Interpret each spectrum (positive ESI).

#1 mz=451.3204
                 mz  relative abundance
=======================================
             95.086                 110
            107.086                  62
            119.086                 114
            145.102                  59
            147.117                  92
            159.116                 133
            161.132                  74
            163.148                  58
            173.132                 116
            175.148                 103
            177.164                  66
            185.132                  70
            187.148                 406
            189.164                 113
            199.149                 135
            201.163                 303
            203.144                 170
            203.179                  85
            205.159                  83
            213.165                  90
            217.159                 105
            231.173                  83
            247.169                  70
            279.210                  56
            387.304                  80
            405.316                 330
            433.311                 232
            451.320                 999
Ion formula C30H43O3+; adduct and structure open. Class: Prenol lipids. RT = 6.1 min

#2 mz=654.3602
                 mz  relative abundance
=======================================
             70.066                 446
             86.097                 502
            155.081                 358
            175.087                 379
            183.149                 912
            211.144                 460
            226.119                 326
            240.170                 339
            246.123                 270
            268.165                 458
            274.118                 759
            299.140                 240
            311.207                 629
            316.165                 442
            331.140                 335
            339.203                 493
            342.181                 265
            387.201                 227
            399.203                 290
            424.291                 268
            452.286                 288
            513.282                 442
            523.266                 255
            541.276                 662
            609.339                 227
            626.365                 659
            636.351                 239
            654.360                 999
Likely formula C33H47N7O7 ([M+H]+, ion C33H48N7O7+). Class: Carboxylic acids and derivatives. RT = 6.1 min

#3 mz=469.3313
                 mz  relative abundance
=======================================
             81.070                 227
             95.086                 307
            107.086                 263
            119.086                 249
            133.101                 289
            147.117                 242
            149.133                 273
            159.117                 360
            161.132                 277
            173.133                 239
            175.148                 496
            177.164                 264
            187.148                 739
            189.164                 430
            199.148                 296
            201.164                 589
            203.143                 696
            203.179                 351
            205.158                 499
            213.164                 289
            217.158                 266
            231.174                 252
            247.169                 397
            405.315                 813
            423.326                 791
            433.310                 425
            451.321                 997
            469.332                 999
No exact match. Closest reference: Asiatic Acid, CC1CCC2(C(=O)O)CCC3(C)C(=CCC4C5(C)CC(O)C(O)C(C)(CO)C5CCC43C)C2C1C ([M+H-H2O]+ 471.3469), shifted by -2.0157 (-H2). 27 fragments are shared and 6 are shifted. Ion formula C30H45O4+. Treat the relationship as a lead only. RT = 6.1 min

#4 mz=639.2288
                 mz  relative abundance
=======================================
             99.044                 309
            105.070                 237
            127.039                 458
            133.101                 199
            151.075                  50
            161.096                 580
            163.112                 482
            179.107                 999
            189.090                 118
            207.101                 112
Best ion formula, uncertain: C30H39O15+. RT = 6.2 min

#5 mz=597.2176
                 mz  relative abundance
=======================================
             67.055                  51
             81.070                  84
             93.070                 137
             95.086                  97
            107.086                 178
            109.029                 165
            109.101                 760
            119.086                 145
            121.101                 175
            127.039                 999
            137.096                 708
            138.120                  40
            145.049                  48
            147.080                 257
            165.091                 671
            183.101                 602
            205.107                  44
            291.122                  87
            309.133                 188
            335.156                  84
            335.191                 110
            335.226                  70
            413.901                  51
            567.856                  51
Ion formula C28H37O14+; adduct and structure open. RT = 6.2 min

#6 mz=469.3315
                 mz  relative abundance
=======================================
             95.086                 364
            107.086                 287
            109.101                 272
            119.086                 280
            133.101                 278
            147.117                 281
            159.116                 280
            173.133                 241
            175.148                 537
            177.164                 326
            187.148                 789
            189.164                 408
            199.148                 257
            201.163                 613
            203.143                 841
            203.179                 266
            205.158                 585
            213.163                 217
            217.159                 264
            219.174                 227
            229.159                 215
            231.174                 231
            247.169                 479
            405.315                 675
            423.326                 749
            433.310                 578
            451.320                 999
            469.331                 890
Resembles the [M+H-H2O]+ spectrum of Asiatic Acid (CC1CCC2(C(=O)O)CCC3(C)C(=CCC4C5(C)CC(O)C(O)C(C)(CO)C5CCC43C)C2C1C, m/z 471.3469); the precursor differs by -H2. (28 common, 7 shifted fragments) That gives C30H45O4+. The scaffold is a hypothesis. RT = 6.2 min

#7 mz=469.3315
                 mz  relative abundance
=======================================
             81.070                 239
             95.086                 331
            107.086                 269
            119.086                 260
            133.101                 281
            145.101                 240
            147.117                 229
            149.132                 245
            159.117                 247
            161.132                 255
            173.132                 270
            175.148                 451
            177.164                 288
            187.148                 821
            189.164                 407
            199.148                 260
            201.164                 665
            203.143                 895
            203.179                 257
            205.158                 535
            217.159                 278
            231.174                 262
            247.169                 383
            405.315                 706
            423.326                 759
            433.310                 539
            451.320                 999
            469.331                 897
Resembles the [M+H]+ spectrum of a known compound (C=C(C)C1CCC2(C(=O)O)CCC3(C)C(CCC4C5(C)CCC(=O)C(C)(C)C5C(O)CC43C)C12, m/z 471.3469); the precursor differs by -H2. (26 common, 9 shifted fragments) Likely C30H44O4, observed as [M+H]+. The scaffold is a hypothesis. RT = 6.2 min

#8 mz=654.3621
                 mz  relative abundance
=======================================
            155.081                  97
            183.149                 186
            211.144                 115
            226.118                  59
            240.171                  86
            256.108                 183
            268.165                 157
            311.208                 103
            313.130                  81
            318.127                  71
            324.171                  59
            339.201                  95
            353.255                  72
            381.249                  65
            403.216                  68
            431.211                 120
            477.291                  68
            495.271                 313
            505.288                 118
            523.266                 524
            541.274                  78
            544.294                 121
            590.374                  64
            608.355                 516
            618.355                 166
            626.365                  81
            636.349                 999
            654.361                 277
Likely formula C33H47N7O7 ([M+H]+, ion C33H48N7O7+). Class: Carboxylic acids and derivatives. RT = 6.3 min

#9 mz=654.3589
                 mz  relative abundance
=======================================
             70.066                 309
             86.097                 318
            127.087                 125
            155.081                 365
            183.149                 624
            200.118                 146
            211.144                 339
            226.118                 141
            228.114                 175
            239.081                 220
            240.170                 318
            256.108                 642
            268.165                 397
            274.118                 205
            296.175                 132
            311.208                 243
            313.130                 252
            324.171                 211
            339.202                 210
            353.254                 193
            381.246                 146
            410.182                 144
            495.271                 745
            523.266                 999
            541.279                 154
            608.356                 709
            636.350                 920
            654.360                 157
Likely formula C33H47N7O7 ([M+H]+, ion C33H48N7O7+). Class: Carboxylic acids and derivatives. RT = 6.3 min

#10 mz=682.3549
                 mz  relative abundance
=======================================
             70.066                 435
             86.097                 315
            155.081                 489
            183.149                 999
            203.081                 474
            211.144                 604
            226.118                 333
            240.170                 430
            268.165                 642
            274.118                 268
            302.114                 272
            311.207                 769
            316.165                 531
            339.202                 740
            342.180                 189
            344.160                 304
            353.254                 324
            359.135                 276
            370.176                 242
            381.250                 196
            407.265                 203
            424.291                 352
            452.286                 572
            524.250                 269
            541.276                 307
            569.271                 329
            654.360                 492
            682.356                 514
Likely formula C34H47N7O8 ([M+H]+, ion C34H48N7O8+). Class: Carboxylic acids and derivatives. RT = 6.3 min

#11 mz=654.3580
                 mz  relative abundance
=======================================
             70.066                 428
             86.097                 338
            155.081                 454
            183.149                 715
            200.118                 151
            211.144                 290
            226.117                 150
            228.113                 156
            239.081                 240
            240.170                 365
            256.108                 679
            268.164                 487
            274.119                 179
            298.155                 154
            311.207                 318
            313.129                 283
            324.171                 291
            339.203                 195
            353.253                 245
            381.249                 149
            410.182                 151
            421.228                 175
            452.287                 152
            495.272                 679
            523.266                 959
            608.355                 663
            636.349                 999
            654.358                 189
Likely formula C33H47N7O7 ([M+H]+, ion C33H48N7O7+). Class: Carboxylic acids and derivatives. RT = 6.3 min

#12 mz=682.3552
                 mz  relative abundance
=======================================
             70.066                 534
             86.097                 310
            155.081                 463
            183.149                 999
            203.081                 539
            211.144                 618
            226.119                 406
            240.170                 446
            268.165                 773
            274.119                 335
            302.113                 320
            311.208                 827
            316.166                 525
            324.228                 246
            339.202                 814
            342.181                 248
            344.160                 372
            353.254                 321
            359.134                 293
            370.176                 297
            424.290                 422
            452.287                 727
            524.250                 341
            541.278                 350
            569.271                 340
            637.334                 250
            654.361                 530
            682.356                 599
Likely formula C34H47N7O8 ([M+H]+, ion C34H48N7O8+). Class: Carboxylic acids and derivatives. RT = 6.4 min

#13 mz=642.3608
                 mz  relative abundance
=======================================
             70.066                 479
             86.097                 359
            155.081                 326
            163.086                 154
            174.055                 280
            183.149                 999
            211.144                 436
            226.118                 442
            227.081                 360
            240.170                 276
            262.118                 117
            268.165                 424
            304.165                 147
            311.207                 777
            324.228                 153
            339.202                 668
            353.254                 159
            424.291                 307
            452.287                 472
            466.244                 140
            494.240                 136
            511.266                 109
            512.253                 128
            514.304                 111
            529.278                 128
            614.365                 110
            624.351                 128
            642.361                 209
Likely formula C32H47N7O7 ([M+H]+, ion C32H48N7O7+). RT = 6.4 min

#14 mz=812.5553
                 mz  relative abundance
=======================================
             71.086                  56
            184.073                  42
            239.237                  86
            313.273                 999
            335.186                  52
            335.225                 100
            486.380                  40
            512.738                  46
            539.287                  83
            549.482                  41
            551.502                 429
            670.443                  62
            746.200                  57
[M+NH4]+ of SQDG 16:0_16:0, C41H78O12S (rule-based lipid annotation). RT = 6.6 min

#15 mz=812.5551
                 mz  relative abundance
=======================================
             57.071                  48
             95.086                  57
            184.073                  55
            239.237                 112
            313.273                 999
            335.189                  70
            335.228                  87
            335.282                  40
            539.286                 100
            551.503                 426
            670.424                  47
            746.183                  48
sulfoquinovosyldiacylglycerol; SQDG 16:0_16:0; C41H78O12S; [M+NH4]+. RT = 6.7 min

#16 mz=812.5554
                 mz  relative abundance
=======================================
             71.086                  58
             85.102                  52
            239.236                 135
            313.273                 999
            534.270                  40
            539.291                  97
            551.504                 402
Lipid: SQDG 16:0_16:0 (C41H78O12S, [M+NH4]+). Branching and the place of the chain on the backbone are not determined. RT = 6.7 min

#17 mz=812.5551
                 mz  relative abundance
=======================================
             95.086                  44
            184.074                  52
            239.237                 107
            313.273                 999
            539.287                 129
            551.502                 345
sulfoquinovosyldiacylglycerol; SQDG 16:0_16:0; C41H78O12S; [M+NH4]+. The spectrum gives chain length, not branching or attachment site. RT = 6.7 min

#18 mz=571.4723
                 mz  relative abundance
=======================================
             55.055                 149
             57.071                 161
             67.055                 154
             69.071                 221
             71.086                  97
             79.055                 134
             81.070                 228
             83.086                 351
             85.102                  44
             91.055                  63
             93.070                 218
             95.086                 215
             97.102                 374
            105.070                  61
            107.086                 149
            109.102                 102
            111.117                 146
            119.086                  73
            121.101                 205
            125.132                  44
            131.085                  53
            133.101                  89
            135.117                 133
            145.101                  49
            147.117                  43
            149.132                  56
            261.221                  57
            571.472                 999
Ion formula C37H63O4+; adduct and structure open. Class: Glycerolipids. RT = 6.7 min

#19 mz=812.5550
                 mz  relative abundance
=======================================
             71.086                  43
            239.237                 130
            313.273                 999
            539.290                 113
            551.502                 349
SQDG 16:0_16:0, C41H78O12S, [M+NH4]+; sulfoquinovosyldiacylglycerol by its class-specific fragments. RT = 6.8 min

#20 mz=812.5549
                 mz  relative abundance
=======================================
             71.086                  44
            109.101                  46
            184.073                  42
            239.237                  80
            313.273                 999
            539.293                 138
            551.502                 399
Head-group and chain ions give sulfoquinovosyldiacylglycerol: SQDG 16:0_16:0, C41H78O12S, [M+NH4]+. Branching and the place of the chain on the backbone are not determined. RT = 6.8 min

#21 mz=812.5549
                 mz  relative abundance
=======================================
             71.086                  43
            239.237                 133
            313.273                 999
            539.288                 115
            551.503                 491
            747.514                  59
sulfoquinovosyldiacylglycerol; SQDG 16:0_16:0; C41H78O12S; [M+NH4]+. RT = 6.8 min

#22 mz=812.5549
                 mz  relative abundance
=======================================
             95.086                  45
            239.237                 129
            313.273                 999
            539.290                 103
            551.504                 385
sulfoquinovosyldiacylglycerol; SQDG 16:0_16:0; C41H78O12S; [M+NH4]+. RT = 6.8 min

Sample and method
Species: Saponaria officinalis
MS platform: Orbitrap Fusion
Study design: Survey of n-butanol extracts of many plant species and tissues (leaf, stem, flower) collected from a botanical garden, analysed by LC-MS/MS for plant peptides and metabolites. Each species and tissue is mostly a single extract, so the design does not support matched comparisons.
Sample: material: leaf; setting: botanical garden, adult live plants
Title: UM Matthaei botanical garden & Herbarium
Tags: Plant peptides
Repository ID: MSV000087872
